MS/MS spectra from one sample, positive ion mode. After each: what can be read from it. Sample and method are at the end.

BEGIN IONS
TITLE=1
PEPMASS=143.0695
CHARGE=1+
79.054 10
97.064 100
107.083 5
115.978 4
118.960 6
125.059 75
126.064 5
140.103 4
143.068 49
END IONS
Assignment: Ion formula C7H11O3+; adduct and structure open. Retention 37 s.
Peak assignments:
- m/z 79.054 C6H7+ (CH2O2 + H2O lost)
- m/z 97.064 C6H9O+ (CH2O2 lost)
- m/z 125.059 C7H9O2+ (H2O lost)

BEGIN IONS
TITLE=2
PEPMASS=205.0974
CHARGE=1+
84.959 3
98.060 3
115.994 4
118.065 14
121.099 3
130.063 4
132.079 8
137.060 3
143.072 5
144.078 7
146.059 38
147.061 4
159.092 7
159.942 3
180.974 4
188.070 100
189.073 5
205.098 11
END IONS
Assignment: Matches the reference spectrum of Tryptophan. Formula C11H12N2O2, ion [M+H]+, structure NC(Cc1c[nH]c2ccccc12)C(=O)O. Ambiguous: O=C(O)CNCc1c[nH]c2ccccc12 fits too. Class: Organoheterocyclic compounds > Indoles and derivatives. Retention 117 s.
Peak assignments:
- m/z 118.065 C8H8N+ (C3H5NO2 lost)
- m/z 146.059 C9H8NO+ (C2H5NO lost)
- m/z 159.092 C10H11N2+ (CH2O2 lost)
- m/z 188.070 C11H10NO2+ (NH3 lost)
- m/z 205.098 C11H13N2O2+ (precursor)

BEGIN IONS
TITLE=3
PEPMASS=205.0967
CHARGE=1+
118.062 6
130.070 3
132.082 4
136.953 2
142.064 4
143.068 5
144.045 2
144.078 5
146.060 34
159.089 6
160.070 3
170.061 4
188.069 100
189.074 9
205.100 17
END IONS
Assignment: Neutral formula C11H12N2O2 ([M+H]+); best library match Tryptophan, SMILES NC(Cc1c[nH]c2ccccc12)C(=O)O. The isomer O=C(O)CNCc1c[nH]c2ccccc12 fits about as well. Retention 118 s.
Peak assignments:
- m/z 142.064 C10H8N+ (CH5NO2 lost)
- m/z 146.060 C9H8NO+ (C2H5NO lost)
- m/z 170.061 C11H8NO+ (H2O + NH3 lost)
- m/z 188.069 C11H10NO2+ (NH3 lost)

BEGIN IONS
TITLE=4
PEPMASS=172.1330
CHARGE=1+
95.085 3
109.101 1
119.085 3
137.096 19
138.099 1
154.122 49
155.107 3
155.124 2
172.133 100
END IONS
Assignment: [M+H]+ of gabapentin (C9H17NO2); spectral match. NCC1(CC(=O)O)CCCCC1. Class: Carboxylic acids and derivatives. Retention 121 s.
Peak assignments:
- m/z 95.085 C7H11+ (C2H7NO2 lost)
- m/z 109.101 C8H13+ (CH5NO2 lost)
- m/z 119.085 C9H11+ (2 H2O + NH3 lost)
- m/z 137.096 C9H13O+ (H2O + NH3 lost)
- m/z 154.122 C9H16NO+ (H2O lost)
- m/z 155.107 C9H15O2+ (NH3 lost)
- m/z 172.133 C9H18NO2+ (precursor)

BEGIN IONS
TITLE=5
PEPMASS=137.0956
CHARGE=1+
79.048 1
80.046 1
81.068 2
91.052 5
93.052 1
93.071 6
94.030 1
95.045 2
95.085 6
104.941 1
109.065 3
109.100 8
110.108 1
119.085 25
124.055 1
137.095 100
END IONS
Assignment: Ion formula C9H13O+; adduct and structure open. Possibly formed in the source. Retention 122 s.
Peak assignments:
- m/z 93.071 C7H9+ (C2H4O lost)
- m/z 95.085 C7H11+ (C2H2O lost)
- m/z 109.065 C7H9O+ (C2H4 lost)
- m/z 109.100 C8H13+ (CO lost)
- m/z 119.085 C9H11+ (H2O lost)
- m/z 137.095 C9H13O+ (precursor)

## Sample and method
Species: Homo sapiens
Acquired on: maXis
Study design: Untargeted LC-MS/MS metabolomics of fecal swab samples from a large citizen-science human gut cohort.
Material: feces
Extract: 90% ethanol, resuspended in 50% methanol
Title: AmericanGut3K dataset
